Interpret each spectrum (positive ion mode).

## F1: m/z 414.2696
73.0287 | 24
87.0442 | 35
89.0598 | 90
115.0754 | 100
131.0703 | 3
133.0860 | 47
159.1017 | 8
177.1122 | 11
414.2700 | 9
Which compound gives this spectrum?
Ion C18H40NO9+, likely [M+NH4]+ of C18H36O9; structure open. Class: Organooxygen compounds. Retention time: 3.0 min.
Peak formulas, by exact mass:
414.2700 C18H40NO9+ (precursor)
177.1122 C8H17O4+
159.1017 C8H15O3+
115.0754 C6H11O2+
89.0598 C4H9O2+
87.0442 C4H7O2+
73.0287 C3H5O2+
Chance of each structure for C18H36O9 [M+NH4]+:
C=COCCOCCOCCOCCOCCOCCOCCOCCO, p=46%
CCCC(=O)OCCOCCOCCOCCOCCOCCOCCO, p=5%
1,4,7,10,13,16,19,22,25-nonaoxacycloheptacosane, C1COCCOCCOCCOCCOCCOCCOCCOCCO1, p=3%
none of these, p=46%

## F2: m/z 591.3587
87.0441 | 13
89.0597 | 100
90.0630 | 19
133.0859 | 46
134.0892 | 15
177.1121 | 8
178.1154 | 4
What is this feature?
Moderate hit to HO-PEG13-OH, OCCOCCOCCOCCOCCOCCOCCOCCOCCOCCOCCOCCOCCO; C26H54O14 as [M+H]+. The formula is firmer than the structure. Retention time: 3.1 min.
Peak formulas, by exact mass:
177.1121 C8H17O4+
89.0597 C4H9O2+
87.0441 C4H7O2+

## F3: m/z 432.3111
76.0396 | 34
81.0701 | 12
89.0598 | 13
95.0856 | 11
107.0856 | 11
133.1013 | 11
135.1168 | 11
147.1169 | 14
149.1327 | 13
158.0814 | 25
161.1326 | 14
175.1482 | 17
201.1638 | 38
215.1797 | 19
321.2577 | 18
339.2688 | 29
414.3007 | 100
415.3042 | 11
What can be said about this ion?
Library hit: Glycoursodeoxycholic acid; C26H43NO5; [M+H-H2O]+; CC(CCC(=O)NCC(=O)O)C1CCC2C3C(O)CC4CC(O)CCC4(C)C3CCC12C. (Steroids and steroid derivatives). Retention time: 4.4 min.
Peak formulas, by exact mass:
414.3007 C26H40NO3+ loss of H2O
339.2688 C24H35O+ loss of C2H7NO3
321.2577 C24H33+
215.1797 C16H23+
201.1638 C15H21+
175.1482 C13H19+
161.1326 C12H17+
158.0814 C7H12NO3+ (piece *C(C)CCC(=O)NCC(=O)O)
149.1327 C11H17+
147.1169 C11H15+
135.1168 C10H15+
107.0856 C8H11+
95.0856 C7H11+
81.0701 C6H9+
76.0396 C2H6NO2+

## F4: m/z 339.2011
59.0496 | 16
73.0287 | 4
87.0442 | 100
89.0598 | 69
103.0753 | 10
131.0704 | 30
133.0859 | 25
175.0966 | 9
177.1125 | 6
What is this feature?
Ion C15H31O8+, likely [M+H]+ of C15H30O8; structure open. Retention time: 3.4 min.
Peak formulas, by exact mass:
177.1125 C8H17O4+
175.0966 C8H15O4+
131.0704 C6H11O3+
103.0753 C5H11O2+
89.0598 C4H9O2+
87.0442 C4H7O2+
59.0496 C3H7O+
Chance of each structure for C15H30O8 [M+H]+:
COCCOCCOCCOCCOCCOCCC(=O)OC, p=32%
none of these, p=68%

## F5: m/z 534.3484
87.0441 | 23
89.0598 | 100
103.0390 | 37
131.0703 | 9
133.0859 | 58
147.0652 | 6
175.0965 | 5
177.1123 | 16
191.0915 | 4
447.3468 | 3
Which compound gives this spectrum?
Ion C23H52NO12+, likely [M+NH4]+ of C23H48O12; structure open. Class: Organooxygen compounds. Retention time: 2.8 min.
Peak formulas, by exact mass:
191.0915 C8H15O5+
177.1123 C8H17O4+
175.0965 C8H15O4+
147.0652 C6H11O4+
131.0703 C6H11O3+
103.0390 C4H7O3+
89.0598 C4H9O2+
87.0441 C4H7O2+
Chance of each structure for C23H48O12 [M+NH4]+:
COCCOCCOCCOCCOCCOCCOCCOCCOCCOCCOCCO, p=43%
CC(O)COCCOCCOCCOCCOCCOCCOCCOCCOCCOCCO, p=4%
none of these, p=53%

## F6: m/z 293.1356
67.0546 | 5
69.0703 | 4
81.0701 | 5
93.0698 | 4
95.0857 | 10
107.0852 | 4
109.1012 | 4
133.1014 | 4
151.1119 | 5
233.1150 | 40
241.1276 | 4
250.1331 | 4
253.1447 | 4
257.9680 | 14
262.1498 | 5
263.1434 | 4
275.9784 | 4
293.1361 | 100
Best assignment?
Ion C14H22NaO5+, likely [M+Na]+ of C14H22O5; structure open. Retention time: 4.3 min.
Peak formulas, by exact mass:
293.1361 C14H22NaO5+ (precursor)
233.1150 C12H18NaO3+ loss of C2H4O2
151.1119 C10H15O+
109.1012 C8H13+
107.0852 C8H11+
95.0857 C7H11+
93.0698 C7H9+
81.0701 C6H9+
69.0703 C5H9+
67.0546 C5H7+

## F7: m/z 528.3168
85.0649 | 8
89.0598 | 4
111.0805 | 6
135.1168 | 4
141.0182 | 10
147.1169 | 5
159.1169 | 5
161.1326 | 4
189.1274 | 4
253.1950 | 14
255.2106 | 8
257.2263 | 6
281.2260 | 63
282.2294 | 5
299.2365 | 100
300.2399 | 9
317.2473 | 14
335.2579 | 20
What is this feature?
Ion C27H46NO9+, likely [M+NH4]+ of C27H42O9; structure open. Class: Steroids and steroid derivatives. Retention time: 4.3 min.
Peak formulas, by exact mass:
335.2579 C21H35O3+
317.2473 C21H33O2+
299.2365 C21H31O+
281.2260 C21H29+
257.2263 C19H29+
255.2106 C19H27+
253.1950 C19H25+
161.1326 C12H17+
159.1169 C12H15+
147.1169 C11H15+
141.0182 C6H5O4+
111.0805 C7H11O+
85.0649 C5H9O+

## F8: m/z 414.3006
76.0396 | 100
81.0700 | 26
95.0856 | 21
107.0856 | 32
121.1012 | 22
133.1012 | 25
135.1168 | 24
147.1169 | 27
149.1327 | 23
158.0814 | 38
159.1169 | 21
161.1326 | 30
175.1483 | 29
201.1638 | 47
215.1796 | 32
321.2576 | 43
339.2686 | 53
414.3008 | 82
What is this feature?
Ion formula C26H40NO3+; adduct and structure open. Class: Steroids and steroid derivatives. Retention time: 4.4 min.
Peak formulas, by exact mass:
414.3008 C26H40NO3+ (precursor)
339.2686 C24H35O+ loss of C2H5NO2
321.2576 C24H33+ loss of C2H7NO3
215.1796 C16H23+
201.1638 C15H21+
175.1483 C13H19+
161.1326 C12H17+
159.1169 C12H15+
158.0814 C7H12NO3+
149.1327 C11H17+
147.1169 C11H15+
135.1168 C10H15+
121.1012 C9H13+
107.0856 C8H11+
95.0856 C7H11+
81.0700 C6H9+
76.0396 C2H6NO2+

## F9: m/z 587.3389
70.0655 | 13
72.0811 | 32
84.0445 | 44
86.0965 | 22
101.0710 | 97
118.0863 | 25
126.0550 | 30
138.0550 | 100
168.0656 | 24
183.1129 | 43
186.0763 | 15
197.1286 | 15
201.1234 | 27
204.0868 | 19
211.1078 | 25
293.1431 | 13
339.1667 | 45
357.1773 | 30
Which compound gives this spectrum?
Ion C26H47N6O9+, likely [M+H]+ of C26H46N6O9; structure open. Class: Carboxylic acids and derivatives. Retention time: 2.9 min.
Peak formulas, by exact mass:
357.1773 C15H25N4O6+
339.1667 C15H23N4O5+
211.1078 C10H15N2O3+
204.0868 C8H14NO5+
201.1234 C9H17N2O3+
197.1286 C10H17N2O2+
186.0763 C8H12NO4+
183.1129 C9H15N2O2+
168.0656 C8H10NO3+
138.0550 C7H8NO2+
126.0550 C6H8NO2+
118.0863 C5H12NO2+
101.0710 C4H9N2O+
86.0965 C5H12N+
84.0445 C4H6NO+
72.0811 C4H10N+
70.0655 C4H8N+

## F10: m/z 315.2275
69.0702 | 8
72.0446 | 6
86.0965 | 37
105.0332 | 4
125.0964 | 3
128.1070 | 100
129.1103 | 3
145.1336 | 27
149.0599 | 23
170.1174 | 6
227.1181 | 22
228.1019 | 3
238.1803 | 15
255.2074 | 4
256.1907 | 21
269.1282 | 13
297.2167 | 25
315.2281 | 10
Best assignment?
Ion C16H31N2O4+, likely [M+H]+ of C16H30N2O4; structure open. Class: Fatty Acyls. Retention time: 3.3 min.
Peak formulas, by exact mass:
315.2281 C16H31N2O4+ (precursor)
297.2167 C16H29N2O3+ loss of H2O
256.1907 C14H26NO3+ loss of C2H5NO
238.1803 C14H24NO2+ loss of C2H7NO2
170.1174 C9H16NO2+
149.0599 C9H9O2+
145.1336 C7H17N2O+
128.1070 C7H14NO+
86.0965 C5H12N+
72.0446 C3H6NO+
69.0702 C5H9+
Chance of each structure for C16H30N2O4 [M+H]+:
CC(=O)NCCCCCNC(=O)CCCCCCCC(=O)O (in silico), p=22%
none of these, p=78%

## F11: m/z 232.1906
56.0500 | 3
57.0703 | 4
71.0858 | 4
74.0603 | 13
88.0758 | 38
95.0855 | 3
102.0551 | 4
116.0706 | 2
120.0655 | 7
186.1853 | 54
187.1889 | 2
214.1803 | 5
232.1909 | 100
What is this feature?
Level 3: related to the [M+H]+ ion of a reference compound, CCCCCCCCNC(CO)C(=O)O, with +CH2 (+14.0157 Da). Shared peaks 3, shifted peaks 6. That gives C12H25NO3 ([M+H]+). Most simply one more CH2 (methylated form or homolog), position undetermined. Treat the relationship as a lead only. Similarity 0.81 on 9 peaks. Retention time: 3.4 min.
Peak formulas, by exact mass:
232.1909 C12H26NO3+ (precursor)
214.1803 C12H24NO2+ loss of H2O
186.1853 C11H24NO+ loss of CH2O2
120.0655 C4H10NO3+
116.0706 C5H10NO2+
102.0551 C4H8NO2+
88.0758 C4H10NO+
74.0603 C3H8NO+
71.0858 C5H11+
57.0703 C4H9+
56.0500 C3H6N+

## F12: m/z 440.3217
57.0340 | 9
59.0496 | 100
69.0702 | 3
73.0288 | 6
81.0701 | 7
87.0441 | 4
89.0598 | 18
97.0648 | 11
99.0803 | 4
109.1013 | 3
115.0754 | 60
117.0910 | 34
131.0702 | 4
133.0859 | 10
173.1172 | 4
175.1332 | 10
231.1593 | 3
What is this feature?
Ion C21H46NO8+, likely [M+NH4]+ of C21H42O8; structure open. Class: Organooxygen compounds. Retention time: 4.3 min.
Peak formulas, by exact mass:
175.1332 C9H19O3+
173.1172 C9H17O3+
117.0910 C6H13O2+
115.0754 C6H11O2+
97.0648 C6H9O+
89.0598 C4H9O2+
87.0441 C4H7O2+
81.0701 C6H9+
73.0288 C3H5O2+
59.0496 C3H7O+
57.0340 C3H5O+
Chance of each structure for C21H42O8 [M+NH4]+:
CC(O)COC(C)COC(C)COC(C)COC(C)COC(C)COCC1CO1 (in silico), p=10%
CC(=O)COC(C)COC(C)COC(C)COC(C)COC(C)COC(C)CO (in silico), p=3%
none of these, p=87%

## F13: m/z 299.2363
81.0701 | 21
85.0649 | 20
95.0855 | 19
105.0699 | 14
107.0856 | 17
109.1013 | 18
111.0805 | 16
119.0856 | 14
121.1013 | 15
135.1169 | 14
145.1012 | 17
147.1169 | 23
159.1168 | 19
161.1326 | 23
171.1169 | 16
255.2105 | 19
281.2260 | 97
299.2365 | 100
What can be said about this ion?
Ion formula C21H31O+; adduct and structure open. Class: Steroids and steroid derivatives. Co-elutes with F7, which gives this ion as a fragment: possibly formed in the source. Retention time: 4.4 min.
Peak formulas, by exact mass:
299.2365 C21H31O+ (precursor)
281.2260 C21H29+ loss of H2O
255.2105 C19H27+ loss of C2H4O
171.1169 C13H15+
161.1326 C12H17+
159.1168 C12H15+
147.1169 C11H15+
145.1012 C11H13+
135.1169 C10H15+
121.1013 C9H13+
119.0856 C9H11+
111.0805 C7H11O+
109.1013 C8H13+
107.0856 C8H11+
105.0699 C8H9+
95.0855 C7H11+
85.0649 C5H9O+
81.0701 C6H9+

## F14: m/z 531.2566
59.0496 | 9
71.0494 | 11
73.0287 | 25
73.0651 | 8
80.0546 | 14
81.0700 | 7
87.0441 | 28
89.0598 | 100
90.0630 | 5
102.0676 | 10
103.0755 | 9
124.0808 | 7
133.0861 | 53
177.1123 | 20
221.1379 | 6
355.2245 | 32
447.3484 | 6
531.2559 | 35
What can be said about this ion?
Ion C27H40NaO9+, likely [M+Na]+ of C27H40O9; structure open. Retention time: 4.2 min.
Peak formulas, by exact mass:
531.2559 C27H40NaO9+ (precursor)
355.2245 C21H32NaO3+
221.1379 C10H21O5+
177.1123 C8H17O4+
103.0755 C5H11O2+
89.0598 C4H9O2+
87.0441 C4H7O2+
81.0700 C6H9+
73.0651 C4H9O+
73.0287 C3H5O2+
71.0494 C4H7O+
59.0496 C3H7O+
Chance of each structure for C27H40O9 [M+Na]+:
CC12CCC(O)CC1=CCC1C2CCC2(C)C(C(=O)COC3OC(C(=O)O)C(O)C(O)C3O)CCC12, p=39%
CC(=O)C1(O)CCC2C3CCC4CC(OC5OC(C(=O)O)C(O)C(O)C5O)=CCC4(C)C3CCC21C, p=4%
none of these, p=57%

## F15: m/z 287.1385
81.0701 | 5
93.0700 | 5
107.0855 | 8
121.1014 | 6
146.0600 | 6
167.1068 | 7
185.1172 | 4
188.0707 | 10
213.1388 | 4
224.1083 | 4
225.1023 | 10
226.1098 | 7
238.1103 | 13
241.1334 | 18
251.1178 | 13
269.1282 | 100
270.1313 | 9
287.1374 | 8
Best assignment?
Ion C16H19N2O3+, likely [M+H]+ of C16H18N2O3; structure open. Retention time: 4.0 min.
Peak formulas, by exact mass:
287.1374 C16H19N2O3+ (precursor)
269.1282 C16H17N2O2+ loss of H2O
251.1178 C16H15N2O+ loss of 2 H2O
241.1334 C15H17N2O+ loss of CH2O2
238.1103 C15H14N2O+•
225.1023 C14H13N2O+ loss of C2H6O2
188.0707 C11H10NO2+ loss of C5H9NO
167.1068 C10H15O2+
146.0600 C9H8NO+
121.1014 C9H13+
107.0855 C8H11+
93.0700 C7H9+
81.0701 C6H9+

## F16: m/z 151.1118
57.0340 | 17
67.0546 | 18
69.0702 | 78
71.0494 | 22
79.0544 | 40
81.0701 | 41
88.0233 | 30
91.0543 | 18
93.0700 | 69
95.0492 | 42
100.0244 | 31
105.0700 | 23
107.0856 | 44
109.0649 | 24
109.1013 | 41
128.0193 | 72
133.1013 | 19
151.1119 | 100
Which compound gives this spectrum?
Ion formula C10H15O+; adduct and structure open. Retention time: 4.4 min.
Peak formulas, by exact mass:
151.1119 C10H15O+ (precursor)
109.1013 C8H13+ loss of C2H2O
109.0649 C7H9O+ loss of C3H6
107.0856 C8H11+ loss of C2H4O
105.0700 C8H9+ loss of C2H6O
95.0492 C6H7O+ loss of C4H8
93.0700 C7H9+ loss of C3H6O
91.0543 C7H7+ loss of C3H8O
81.0701 C6H9+ loss of C4H6O
79.0544 C6H7+ loss of C4H8O
71.0494 C4H7O+ loss of C6H8
69.0702 C5H9+ loss of C5H6O
67.0546 C5H7+ loss of C5H8O
57.0340 C3H5O+ loss of C7H10

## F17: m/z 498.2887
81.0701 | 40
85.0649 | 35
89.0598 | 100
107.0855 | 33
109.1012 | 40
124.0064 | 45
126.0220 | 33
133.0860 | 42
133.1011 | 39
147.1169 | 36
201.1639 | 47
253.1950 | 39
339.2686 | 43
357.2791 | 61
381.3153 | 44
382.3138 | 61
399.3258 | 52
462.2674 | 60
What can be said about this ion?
Ion formula C26H44NO6S+; adduct and structure open. Class: Steroids and steroid derivatives. Retention time: 4.4 min.
Peak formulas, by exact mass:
462.2674 C26H40NO4S+ loss of 2 H2O
382.3138 C23H44NOS+
357.2791 C24H37O2+
339.2686 C24H35O+
253.1950 C19H25+
201.1639 C15H21+
147.1169 C11H15+
126.0220 C2H8NO3S+
124.0064 C2H6NO3S+
109.1012 C8H13+
107.0855 C8H11+
85.0649 C5H9O+
81.0701 C6H9+

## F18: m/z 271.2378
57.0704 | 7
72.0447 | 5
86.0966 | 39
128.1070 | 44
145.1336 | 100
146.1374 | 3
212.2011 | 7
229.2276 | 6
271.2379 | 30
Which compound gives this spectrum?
Ion C15H31N2O2+, likely [M+H]+ of C15H30N2O2; structure open. Retention time: 4.4 min.
Peak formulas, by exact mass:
271.2379 C15H31N2O2+ (precursor)
229.2276 C13H29N2O+ loss of C2H2O
212.2011 C13H26NO+ loss of C2H5NO
145.1336 C7H17N2O+
128.1070 C7H14NO+
86.0966 C5H12N+
72.0447 C3H6NO+
57.0704 C4H9+
Chance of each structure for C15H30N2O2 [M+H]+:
CCCCCCCC(=O)NCCCCCNC(C)=O (in silico), p=22%
none of these, p=78%

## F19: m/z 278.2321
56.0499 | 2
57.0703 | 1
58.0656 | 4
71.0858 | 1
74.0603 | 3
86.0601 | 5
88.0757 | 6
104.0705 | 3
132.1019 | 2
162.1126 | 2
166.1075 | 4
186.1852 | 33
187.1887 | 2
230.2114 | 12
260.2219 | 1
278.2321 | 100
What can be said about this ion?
Ion C14H32NO4+, likely [M+H]+ of C14H31NO4; structure open. Class: Organonitrogen compounds. Retention time: 3.8 min.
Peak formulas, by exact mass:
278.2321 C14H32NO4+ (precursor)
260.2219 C14H30NO3+ loss of H2O
230.2114 C13H28NO2+ loss of CH4O2
186.1852 C11H24NO+ loss of C3H8O3
166.1075 C6H16NO4+
162.1126 C7H16NO3+
132.1019 C6H14NO2+
104.0705 C4H10NO2+
88.0757 C4H10NO+
86.0601 C4H8NO+
74.0603 C3H8NO+
58.0656 C3H8N+
56.0499 C3H6N+
Chance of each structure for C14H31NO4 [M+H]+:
CCCCCCCC[N+]([O-])(CCO)CCOCCO (in silico), p=18%
3-[2,3-dihydroxypropyl(octyl)amino]propane-1,2-diol, CCCCCCCCN(CC(O)CO)CC(O)CO, p=4%
none of these, p=78%

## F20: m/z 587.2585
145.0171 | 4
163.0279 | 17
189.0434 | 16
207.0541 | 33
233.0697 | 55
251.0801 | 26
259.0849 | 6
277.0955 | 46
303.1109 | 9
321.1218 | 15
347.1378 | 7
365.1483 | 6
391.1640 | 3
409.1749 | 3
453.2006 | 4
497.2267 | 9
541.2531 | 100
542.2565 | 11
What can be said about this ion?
No confident match or formula. Retention time: 2.9 min.

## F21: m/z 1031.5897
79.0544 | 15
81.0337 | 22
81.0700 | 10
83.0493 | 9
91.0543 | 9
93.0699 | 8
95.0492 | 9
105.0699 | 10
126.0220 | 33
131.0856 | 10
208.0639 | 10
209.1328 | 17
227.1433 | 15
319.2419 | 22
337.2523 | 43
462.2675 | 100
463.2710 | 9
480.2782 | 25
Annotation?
Ion formula C52H91N2O14S2+; adduct and structure open. Class: Steroids and steroid derivatives. Retention time: 4.1 min.
Peak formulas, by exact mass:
480.2782 C26H42NO5S+
462.2675 C26H40NO4S+
227.1433 C16H19O+
208.0639 C7H14NO4S+
131.0856 C10H11+
126.0220 C2H8NO3S+
105.0699 C8H9+
95.0492 C6H7O+
93.0699 C7H9+
91.0543 C7H7+
83.0493 C5H7O+
81.0700 C6H9+
81.0337 C5H5O+
79.0544 C6H7+
Chance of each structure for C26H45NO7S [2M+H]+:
Taurocholic acid, CC(CCC(=O)NCCS(=O)(=O)O)C1CCC2C3C(O)CC4CC(O)CCC4(C)C3CC(O)C12C, p=30%
none of these, p=70%

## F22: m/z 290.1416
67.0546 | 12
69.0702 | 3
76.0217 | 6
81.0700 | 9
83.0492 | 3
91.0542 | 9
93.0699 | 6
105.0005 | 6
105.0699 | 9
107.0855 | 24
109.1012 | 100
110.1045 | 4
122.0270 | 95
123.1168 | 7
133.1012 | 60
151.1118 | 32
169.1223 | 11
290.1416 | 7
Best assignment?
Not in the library, but it fragments like 3-hydroxydecanoyl cysteine (CCCCCCCC(O)CC(=O)NC(CS)C(=O)O) offset by -2.0157 = -H2. 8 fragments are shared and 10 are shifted. So [M+H]+ of C13H23NO4S. The formula is firmer than the structure. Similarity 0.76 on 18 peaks. Retention time: 3.6 min.
Peak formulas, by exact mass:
290.1416 C13H24NO4S+ (precursor)
151.1118 C10H15O+
123.1168 C9H15+
122.0270 C3H8NO2S+
109.1012 C8H13+
107.0855 C8H11+
105.0699 C8H9+
105.0005 C3H5O2S+
93.0699 C7H9+
91.0542 C7H7+
83.0492 C5H7O+
81.0700 C6H9+
76.0217 C2H6NS+
69.0702 C5H9+
67.0546 C5H7+

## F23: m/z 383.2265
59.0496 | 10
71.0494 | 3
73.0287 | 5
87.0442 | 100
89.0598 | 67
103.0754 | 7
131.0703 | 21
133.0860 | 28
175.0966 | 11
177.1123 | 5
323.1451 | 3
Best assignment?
Ion C17H35O9+, likely [M+H]+ of C17H34O9; structure open. Retention time: 3.5 min.
Peak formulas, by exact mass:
177.1123 C8H17O4+
175.0966 C8H15O4+
131.0703 C6H11O3+
103.0754 C5H11O2+
89.0598 C4H9O2+
87.0442 C4H7O2+
73.0287 C3H5O2+
59.0496 C3H7O+
Chance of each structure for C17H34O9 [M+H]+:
COCCOCCOCCOCCOCCOCCOCCC(=O)OC, p=13%
2-methoxy-1,4,7,10,13,16,19,22-octaoxacyclotetracosane, COC1COCCOCCOCCOCCOCCOCCOCCO1, p=6%
none of these, p=81%

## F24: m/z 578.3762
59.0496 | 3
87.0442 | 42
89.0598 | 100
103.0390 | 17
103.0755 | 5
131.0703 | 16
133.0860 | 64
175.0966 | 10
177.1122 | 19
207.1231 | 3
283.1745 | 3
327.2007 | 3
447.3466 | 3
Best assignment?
Ion C25H56NO13+, likely [M+NH4]+ of C25H52O13; structure open. Class: Organooxygen compounds. Retention time: 2.9 min.
Peak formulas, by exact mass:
177.1122 C8H17O4+
175.0966 C8H15O4+
131.0703 C6H11O3+
103.0755 C5H11O2+
103.0390 C4H7O3+
89.0598 C4H9O2+
87.0442 C4H7O2+
Chance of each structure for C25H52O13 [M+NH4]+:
COCCOCCOCCOCCOCCOCCOCCOCCOCCOCCOCCOCCO, p=41%
none of these, p=59%

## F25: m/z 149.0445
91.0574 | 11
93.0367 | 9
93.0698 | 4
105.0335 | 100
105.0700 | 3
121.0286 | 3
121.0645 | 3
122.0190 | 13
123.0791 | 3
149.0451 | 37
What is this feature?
Unknown. Retention time: 2.9 min.

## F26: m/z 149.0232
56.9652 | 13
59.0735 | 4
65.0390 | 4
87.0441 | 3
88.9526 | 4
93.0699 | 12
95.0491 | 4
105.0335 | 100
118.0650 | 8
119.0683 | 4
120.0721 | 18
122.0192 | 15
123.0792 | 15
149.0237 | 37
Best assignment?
Ion formula C8H5O3+; adduct and structure open. Retention time: 3.0 min.
Peak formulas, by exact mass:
149.0237 C8H5O3+ (precursor)
105.0335 C7H5O+ loss of CO2

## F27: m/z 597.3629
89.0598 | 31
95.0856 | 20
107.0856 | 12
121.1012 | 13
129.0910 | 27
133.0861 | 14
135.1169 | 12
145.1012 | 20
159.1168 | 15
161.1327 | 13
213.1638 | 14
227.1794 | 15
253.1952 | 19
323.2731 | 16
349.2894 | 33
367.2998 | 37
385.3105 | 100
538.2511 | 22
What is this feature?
Ion formula C32H53O10+; adduct and structure open. Class: Steroids and steroid derivatives. Retention time: 4.5 min.
Peak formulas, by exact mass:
385.3105 C26H41O2+
367.2998 C26H39O+
323.2731 C24H35+
253.1952 C19H25+
227.1794 C17H23+
213.1638 C16H21+
161.1327 C12H17+
159.1168 C12H15+
145.1012 C11H13+
135.1169 C10H15+
129.0910 C7H13O2+
121.1012 C9H13+
107.0856 C8H11+
95.0856 C7H11+
89.0598 C4H9O2+

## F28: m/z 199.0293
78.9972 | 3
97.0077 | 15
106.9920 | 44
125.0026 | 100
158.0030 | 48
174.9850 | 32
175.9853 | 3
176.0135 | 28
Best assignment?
No confident match or formula. Retention time: 4.3 min.

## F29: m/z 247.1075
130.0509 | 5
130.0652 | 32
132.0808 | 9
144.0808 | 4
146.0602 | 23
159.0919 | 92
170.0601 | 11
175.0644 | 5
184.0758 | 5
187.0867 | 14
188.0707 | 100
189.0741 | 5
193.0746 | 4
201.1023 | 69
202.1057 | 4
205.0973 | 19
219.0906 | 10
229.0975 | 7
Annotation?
Level 2: N-Acetyltryptophan | C13H14N2O3 | [M+H]+ | CC(=O)NC(Cc1c[nH]c2ccccc12)C(=O)O. (Organic acids and derivatives > Carboxylic acids and derivatives). Retention time: 2.9 min.
Peak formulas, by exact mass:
229.0975 C13H13N2O2+ loss of H2O
205.0973 C11H13N2O2+ loss of C2H2O
201.1023 C12H13N2O+ loss of CH2O2
188.0707 C11H10NO2+ (piece *C(Cc1c[nH]c2ccccc12)C(=O)O)
187.0867 C11H11N2O+ loss of C2H4O2
184.0758 C12H10NO+ loss of CH5NO2
170.0601 C11H8NO+ loss of C2H7NO2
159.0919 C10H11N2+ tryptophan immonium
146.0602 C9H8NO+
144.0808 C10H10N+
132.0808 C9H10N+ (piece *Cc1c[nH]c2ccccc12)
130.0652 C9H8N+ indolylmethyl (quinolinium)

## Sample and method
Organism or sample type: Homo sapiens
MS platform: Q Exactive
Study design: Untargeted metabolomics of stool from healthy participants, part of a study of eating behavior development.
Sample metadata: clinical group: healthy; extract: ethanol-water (9:1); material: stool; method: C18 RP-UHPLC, Q Exactive, positive mode
Study: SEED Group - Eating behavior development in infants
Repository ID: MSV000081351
